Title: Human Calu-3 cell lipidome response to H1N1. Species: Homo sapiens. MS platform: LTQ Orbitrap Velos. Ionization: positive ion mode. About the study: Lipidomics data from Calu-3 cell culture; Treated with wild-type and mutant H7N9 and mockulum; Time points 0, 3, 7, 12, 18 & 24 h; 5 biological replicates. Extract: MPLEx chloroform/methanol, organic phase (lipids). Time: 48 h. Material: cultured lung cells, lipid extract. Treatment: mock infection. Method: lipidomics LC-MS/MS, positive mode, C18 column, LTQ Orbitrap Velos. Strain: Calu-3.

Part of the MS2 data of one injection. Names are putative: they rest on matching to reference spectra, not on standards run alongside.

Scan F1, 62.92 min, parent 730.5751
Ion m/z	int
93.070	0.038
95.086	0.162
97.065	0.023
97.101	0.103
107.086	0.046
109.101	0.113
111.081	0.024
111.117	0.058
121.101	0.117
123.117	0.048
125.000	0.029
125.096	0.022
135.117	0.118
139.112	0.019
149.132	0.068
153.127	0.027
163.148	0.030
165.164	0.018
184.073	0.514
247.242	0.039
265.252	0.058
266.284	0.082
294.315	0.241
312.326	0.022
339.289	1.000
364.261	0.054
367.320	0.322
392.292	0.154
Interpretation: Composition C41H81NO7P+; not identified further.
Fragment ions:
- 95.086 C7H11+
- 97.101 C7H13+
- 107.086 C8H11+
- 109.101 C8H13+
- 111.117 C8H15+
- 121.101 C9H13+
- 123.117 C9H15+
- 135.117 C10H15+
- 149.132 C11H17+
- 184.073 C5H15NO4P+
- 265.252 C18H33O+
- 266.284 C18H36N+
- 294.315 C20H40N+
- 339.289 C21H39O3+
- 364.261 C18H39NO4P+
- 367.320 C23H43O3+
- 392.292 C20H43NO4P+

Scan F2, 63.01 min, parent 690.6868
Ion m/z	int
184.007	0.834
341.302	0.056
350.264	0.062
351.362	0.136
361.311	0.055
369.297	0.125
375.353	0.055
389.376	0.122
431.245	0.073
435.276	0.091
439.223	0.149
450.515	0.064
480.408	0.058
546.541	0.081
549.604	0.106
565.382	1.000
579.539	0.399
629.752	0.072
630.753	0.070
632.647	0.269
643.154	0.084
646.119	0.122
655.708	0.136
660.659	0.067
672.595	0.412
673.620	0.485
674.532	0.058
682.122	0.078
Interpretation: Unassigned.

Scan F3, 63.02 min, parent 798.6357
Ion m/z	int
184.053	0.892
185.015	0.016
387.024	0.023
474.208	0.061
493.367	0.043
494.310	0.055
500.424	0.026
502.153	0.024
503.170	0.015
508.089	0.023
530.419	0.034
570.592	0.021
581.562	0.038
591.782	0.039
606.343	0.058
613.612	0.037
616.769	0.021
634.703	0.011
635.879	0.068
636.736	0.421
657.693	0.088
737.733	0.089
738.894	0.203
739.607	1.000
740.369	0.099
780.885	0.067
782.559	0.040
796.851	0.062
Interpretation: Unassigned.

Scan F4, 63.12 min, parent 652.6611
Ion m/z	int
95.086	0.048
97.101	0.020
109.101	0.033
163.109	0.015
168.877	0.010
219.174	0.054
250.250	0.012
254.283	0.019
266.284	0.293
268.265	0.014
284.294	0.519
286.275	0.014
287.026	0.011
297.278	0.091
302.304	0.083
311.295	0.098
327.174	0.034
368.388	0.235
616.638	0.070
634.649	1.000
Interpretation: C42H86NO3+; most likely C42H85NO3 as [M+H]+. No structure assigned. Likely class: Sphingolipids.
Fragment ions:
- 95.086 C7H11+
- 219.174 C15H23O+
- 266.284 C18H36N+
- 284.294 C18H38NO+
- 297.278 C19H37O2+
- 302.304 C18H40NO2+
- 311.295 C20H39O2+
- 368.388 C24H50NO+
- 616.638 C42H82NO+ (2 H2O lost)
- 634.649 C42H84NO2+ (H2O lost)

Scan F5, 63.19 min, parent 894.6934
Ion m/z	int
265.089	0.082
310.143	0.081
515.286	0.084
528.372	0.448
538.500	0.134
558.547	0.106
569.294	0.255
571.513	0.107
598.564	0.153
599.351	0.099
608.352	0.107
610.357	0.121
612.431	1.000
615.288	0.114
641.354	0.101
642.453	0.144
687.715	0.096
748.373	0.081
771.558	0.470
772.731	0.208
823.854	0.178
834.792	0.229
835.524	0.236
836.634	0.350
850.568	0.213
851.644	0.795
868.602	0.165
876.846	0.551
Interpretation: No annotation.

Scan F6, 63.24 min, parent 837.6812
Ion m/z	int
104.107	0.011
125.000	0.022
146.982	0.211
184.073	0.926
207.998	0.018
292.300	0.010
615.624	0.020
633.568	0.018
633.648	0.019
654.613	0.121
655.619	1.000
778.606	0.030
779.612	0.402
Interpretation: Composition C47H95N2NaO6P+; not identified further.
Fragment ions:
- 146.982 C2H5NaO4P+
- 654.613 C42H81NNaO2+

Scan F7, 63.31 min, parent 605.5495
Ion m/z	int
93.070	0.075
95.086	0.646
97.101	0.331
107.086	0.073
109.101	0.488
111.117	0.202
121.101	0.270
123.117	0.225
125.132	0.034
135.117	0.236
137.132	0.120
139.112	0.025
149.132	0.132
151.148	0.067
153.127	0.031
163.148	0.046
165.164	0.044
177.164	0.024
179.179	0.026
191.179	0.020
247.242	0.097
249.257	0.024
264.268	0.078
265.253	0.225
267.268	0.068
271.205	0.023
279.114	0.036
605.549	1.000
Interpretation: C39H73O4+; most likely C39H74O5 as [M+H-H2O]+. No structure assigned. Likely class: Glycerolipids.
Fragment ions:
- 93.070 C7H9+
- 95.086 C7H11+
- 97.101 C7H13+
- 107.086 C8H11+
- 109.101 C8H13+
- 111.117 C8H15+
- 121.101 C9H13+
- 123.117 C9H15+
- 125.132 C9H17+
- 135.117 C10H15+
- 137.132 C10H17+
- 149.132 C11H17+
- 151.148 C11H19+
- 153.127 C10H17O+
- 163.148 C12H19+
- 165.164 C12H21+
- 247.242 C18H31+
- 265.253 C18H33O+
- 267.268 C18H35O+
- 605.549 C39H73O4+ (precursor)

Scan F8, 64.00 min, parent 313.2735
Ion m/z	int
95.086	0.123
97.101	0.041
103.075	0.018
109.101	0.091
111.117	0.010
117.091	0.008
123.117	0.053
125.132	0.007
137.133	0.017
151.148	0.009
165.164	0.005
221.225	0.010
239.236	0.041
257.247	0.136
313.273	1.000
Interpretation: Composition C19H37O3+; not identified further.
Fragment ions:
- 95.086 C7H11+
- 97.101 C7H13+
- 103.075 C5H11O2+
- 109.101 C8H13+
- 111.117 C8H15+
- 117.091 C6H13O2+
- 123.117 C9H15+
- 125.132 C9H17+
- 137.133 C10H17+
- 151.148 C11H19+
- 221.225 C16H29+ (C3H8O3 lost)
- 239.236 C16H31O+ (C3H6O2 lost)
- 257.247 C16H33O2+ (C3H4O lost)
- 313.273 C19H37O3+ (precursor)

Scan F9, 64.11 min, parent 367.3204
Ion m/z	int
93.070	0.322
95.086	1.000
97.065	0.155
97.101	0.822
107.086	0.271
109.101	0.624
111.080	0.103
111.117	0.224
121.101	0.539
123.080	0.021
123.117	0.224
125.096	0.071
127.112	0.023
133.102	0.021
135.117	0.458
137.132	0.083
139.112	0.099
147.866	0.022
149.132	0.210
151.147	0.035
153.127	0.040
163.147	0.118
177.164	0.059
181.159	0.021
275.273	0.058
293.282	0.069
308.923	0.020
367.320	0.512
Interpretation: [M+H-H2O]+ of MG 20:1, C23H44O4.
Fragment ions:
- 93.070 C7H9+
- 95.086 C7H11+
- 97.065 C6H9O+
- 97.101 C7H13+
- 107.086 C8H11+
- 109.101 C8H13+
- 111.080 C7H11O+
- 111.117 C8H15+
- 121.101 C9H13+
- 123.117 C9H15+
- 125.096 C8H13O+
- 135.117 C10H15+
- 137.132 C10H17+
- 139.112 C9H15O+
- 149.132 C11H17+
- 163.147 C12H19+
- 177.164 C13H21+
- 275.273 C20H35+ (C3H8O3 lost)
- 367.320 C23H43O3+ (precursor)

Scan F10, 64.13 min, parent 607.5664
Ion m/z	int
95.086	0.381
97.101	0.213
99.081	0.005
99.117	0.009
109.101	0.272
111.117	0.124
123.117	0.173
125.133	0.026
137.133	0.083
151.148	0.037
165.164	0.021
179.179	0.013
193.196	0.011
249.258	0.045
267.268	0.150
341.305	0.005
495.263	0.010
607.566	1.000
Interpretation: Composition C39H75O4+; not identified further.
Fragment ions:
- 95.086 C7H11+
- 97.101 C7H13+
- 109.101 C8H13+
- 111.117 C8H15+
- 123.117 C9H15+
- 125.133 C9H17+
- 137.133 C10H17+
- 151.148 C11H19+
- 165.164 C12H21+
- 249.258 C18H33+
- 267.268 C18H35O+
- 607.566 C39H75O4+ (precursor)

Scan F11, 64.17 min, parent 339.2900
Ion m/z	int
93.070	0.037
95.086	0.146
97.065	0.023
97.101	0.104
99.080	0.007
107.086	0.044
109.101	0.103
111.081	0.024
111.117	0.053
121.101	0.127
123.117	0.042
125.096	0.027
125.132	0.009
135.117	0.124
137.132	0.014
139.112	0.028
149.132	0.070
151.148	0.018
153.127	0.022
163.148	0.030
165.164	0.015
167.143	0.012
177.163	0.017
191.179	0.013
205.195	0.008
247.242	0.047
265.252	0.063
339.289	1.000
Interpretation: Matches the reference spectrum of MG 18:1: C21H40O4, ion [M+H-H2O]+.
Fragment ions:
- 93.070 C7H9+
- 95.086 C7H11+
- 97.065 C6H9O+
- 97.101 C7H13+
- 99.080 C6H11O+
- 107.086 C8H11+
- 109.101 C8H13+
- 111.081 C7H11O+
- 111.117 C8H15+
- 121.101 C9H13+
- 123.117 C9H15+
- 125.096 C8H13O+
- 125.132 C9H17+
- 135.117 C10H15+
- 137.132 C10H17+
- 139.112 C9H15O+
- 149.132 C11H17+
- 151.148 C11H19+
- 153.127 C10H17O+
- 163.148 C12H19+
- 165.164 C12H21+
- 167.143 C11H19O+
- 177.163 C13H21+
- 191.179 C14H23+
- 247.242 C18H31+ (C3H8O3 lost)
- 265.252 C18H33O+ (C3H6O2 lost)
- 339.289 C21H39O3+ (precursor)

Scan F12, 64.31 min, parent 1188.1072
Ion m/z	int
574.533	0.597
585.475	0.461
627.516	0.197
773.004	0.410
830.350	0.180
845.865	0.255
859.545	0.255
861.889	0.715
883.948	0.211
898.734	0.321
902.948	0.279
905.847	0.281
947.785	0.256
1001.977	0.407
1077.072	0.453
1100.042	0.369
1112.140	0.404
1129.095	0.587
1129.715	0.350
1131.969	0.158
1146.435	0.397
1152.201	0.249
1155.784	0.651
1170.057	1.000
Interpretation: Unknown.

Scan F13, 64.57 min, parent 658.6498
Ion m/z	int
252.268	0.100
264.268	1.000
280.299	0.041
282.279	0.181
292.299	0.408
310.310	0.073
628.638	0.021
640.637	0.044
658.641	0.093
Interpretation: [M+H-H2O]+ of Cer 44:2;O2, C44H85NO3 (rule-based lipid annotation). Only the total of carbons and double bonds is known.
Fragment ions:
- 252.268 C17H34N+
- 264.268 C18H34N+
- 280.299 C19H38N+
- 282.279 C18H36NO+
- 292.299 C20H38N+
- 310.310 C20H40NO+
- 640.637 C44H82NO+ (H2O lost)

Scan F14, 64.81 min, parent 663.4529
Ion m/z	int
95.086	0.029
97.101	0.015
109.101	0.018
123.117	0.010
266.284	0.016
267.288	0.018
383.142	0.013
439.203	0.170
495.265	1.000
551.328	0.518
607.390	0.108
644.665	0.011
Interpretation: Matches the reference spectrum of Tris(2,4-di-tert-butylphenyl)phosphate. Formula C42H63O4P, ion [M+H]+, structure CC(C)(C)c1ccc(OP(=O)(Oc2ccc(C(C)(C)C)cc2C(C)(C)C)Oc2ccc(C(C)(C)C)cc2C(C)(C)C)c(C(C)(C)C)c1. Isomers are not excluded.
Fragment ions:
- 383.142 C22H24O4P+
- 439.203 C26H32O4P+
- 495.265 C30H40O4P+
- 551.328 C34H48O4P+
- 607.390 C38H56O4P+ (C4H8 lost)

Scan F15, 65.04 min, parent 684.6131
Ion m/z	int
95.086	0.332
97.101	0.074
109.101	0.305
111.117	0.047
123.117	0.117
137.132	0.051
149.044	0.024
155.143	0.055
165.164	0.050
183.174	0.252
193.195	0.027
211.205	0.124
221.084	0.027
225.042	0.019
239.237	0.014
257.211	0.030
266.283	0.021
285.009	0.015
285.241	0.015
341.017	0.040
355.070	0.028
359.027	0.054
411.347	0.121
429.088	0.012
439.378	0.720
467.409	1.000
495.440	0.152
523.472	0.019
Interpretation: triacylglycerol; TG 38:0; C41H78O6; [M+NH4]+. Sum composition; the individual chains are not resolved.
Fragment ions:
- 95.086 C7H11+
- 97.101 C7H13+
- 109.101 C8H13+
- 111.117 C8H15+
- 123.117 C9H15+
- 137.132 C10H17+
- 155.143 C10H19O+
- 165.164 C12H21+
- 183.174 C12H23O+
- 211.205 C14H27O+
- 411.347 C25H47O4+
- 439.378 C27H51O4+
- 467.409 C29H55O4+
- 495.440 C31H59O4+

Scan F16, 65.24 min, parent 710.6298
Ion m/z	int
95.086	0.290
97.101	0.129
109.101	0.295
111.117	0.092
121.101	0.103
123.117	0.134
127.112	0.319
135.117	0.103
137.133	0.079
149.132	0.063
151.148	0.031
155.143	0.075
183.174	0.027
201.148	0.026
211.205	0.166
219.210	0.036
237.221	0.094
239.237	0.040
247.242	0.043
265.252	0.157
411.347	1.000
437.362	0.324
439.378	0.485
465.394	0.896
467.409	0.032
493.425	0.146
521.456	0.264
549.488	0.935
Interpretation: triacylglycerol; TG 40:1; C43H80O6; [M+NH4]+. Only the total of carbons and double bonds is known.
Fragment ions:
- 95.086 C7H11+
- 97.101 C7H13+
- 109.101 C8H13+
- 111.117 C8H15+
- 121.101 C9H13+
- 123.117 C9H15+
- 127.112 C8H15O+
- 135.117 C10H15+
- 137.133 C10H17+
- 149.132 C11H17+
- 155.143 C10H19O+
- 211.205 C14H27O+
- 237.221 C16H29O+
- 239.237 C16H31O+
- 247.242 C18H31+
- 265.252 C18H33O+
- 411.347 C25H47O4+
- 437.362 C27H49O4+
- 439.378 C27H51O4+
- 465.394 C29H53O4+
- 493.425 C31H57O4+
- 521.456 C33H61O4+
- 549.488 C35H65O4+

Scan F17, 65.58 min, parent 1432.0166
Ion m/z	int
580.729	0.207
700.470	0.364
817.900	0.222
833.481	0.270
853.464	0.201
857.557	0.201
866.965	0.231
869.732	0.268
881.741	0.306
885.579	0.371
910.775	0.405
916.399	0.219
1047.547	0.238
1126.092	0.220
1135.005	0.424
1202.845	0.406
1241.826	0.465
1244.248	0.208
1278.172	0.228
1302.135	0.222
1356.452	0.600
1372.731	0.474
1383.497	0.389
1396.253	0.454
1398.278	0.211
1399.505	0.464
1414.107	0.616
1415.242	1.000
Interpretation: No confident match or formula.

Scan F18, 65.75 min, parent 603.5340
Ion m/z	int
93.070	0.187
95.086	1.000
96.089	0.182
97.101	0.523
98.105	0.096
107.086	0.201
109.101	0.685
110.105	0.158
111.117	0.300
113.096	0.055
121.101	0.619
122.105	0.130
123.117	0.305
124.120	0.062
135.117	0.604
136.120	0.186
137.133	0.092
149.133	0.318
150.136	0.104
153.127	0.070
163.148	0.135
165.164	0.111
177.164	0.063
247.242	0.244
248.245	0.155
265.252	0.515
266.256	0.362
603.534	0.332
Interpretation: C39H71O4+; most likely C39H72O5 as [M+H-H2O]+. No structure assigned.
Fragment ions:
- 93.070 C7H9+
- 95.086 C7H11+
- 97.101 C7H13+
- 107.086 C8H11+
- 109.101 C8H13+
- 111.117 C8H15+
- 113.096 C7H13O+
- 121.101 C9H13+
- 123.117 C9H15+
- 135.117 C10H15+
- 137.133 C10H17+
- 149.133 C11H17+
- 153.127 C10H17O+
- 163.148 C12H19+
- 165.164 C12H21+
- 177.164 C13H21+
- 247.242 C18H31+
- 265.252 C18H33O+
- 603.534 C39H71O4+ (precursor)

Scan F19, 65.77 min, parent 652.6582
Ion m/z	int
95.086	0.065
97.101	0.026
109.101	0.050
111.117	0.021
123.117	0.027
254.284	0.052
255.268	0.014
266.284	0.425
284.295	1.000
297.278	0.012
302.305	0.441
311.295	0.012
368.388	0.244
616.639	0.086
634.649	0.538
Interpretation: C42H85NO3, seen as [M+H]+: Cer 42:0;O2. Sum composition; the individual chains are not resolved.
Fragment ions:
- 95.086 C7H11+
- 97.101 C7H13+
- 109.101 C8H13+
- 111.117 C8H15+
- 123.117 C9H15+
- 254.284 C17H36N+
- 266.284 C18H36N+
- 284.295 C18H38NO+
- 297.278 C19H37O2+
- 302.305 C18H40NO2+
- 368.388 C24H50NO+
- 616.639 C42H82NO+ (2 H2O lost)
- 634.649 C42H84NO2+ (H2O lost)

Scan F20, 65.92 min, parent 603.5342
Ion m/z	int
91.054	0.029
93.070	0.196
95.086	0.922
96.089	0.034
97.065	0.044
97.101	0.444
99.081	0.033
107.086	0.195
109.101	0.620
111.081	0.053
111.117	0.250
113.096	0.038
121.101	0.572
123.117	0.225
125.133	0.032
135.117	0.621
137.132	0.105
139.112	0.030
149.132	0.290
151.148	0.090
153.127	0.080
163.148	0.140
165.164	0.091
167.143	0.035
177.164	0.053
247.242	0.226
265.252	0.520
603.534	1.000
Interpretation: Composition C39H71O4+; not identified further. Likely class: Glycerolipids.
Fragment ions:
- 93.070 C7H9+
- 95.086 C7H11+
- 97.065 C6H9O+
- 97.101 C7H13+
- 107.086 C8H11+
- 109.101 C8H13+
- 111.081 C7H11O+
- 111.117 C8H15+
- 113.096 C7H13O+
- 121.101 C9H13+
- 123.117 C9H15+
- 135.117 C10H15+
- 137.132 C10H17+
- 149.132 C11H17+
- 151.148 C11H19+
- 153.127 C10H17O+
- 163.148 C12H19+
- 165.164 C12H21+
- 177.164 C13H21+
- 247.242 C18H31+
- 265.252 C18H33O+
- 603.534 C39H71O4+ (precursor)
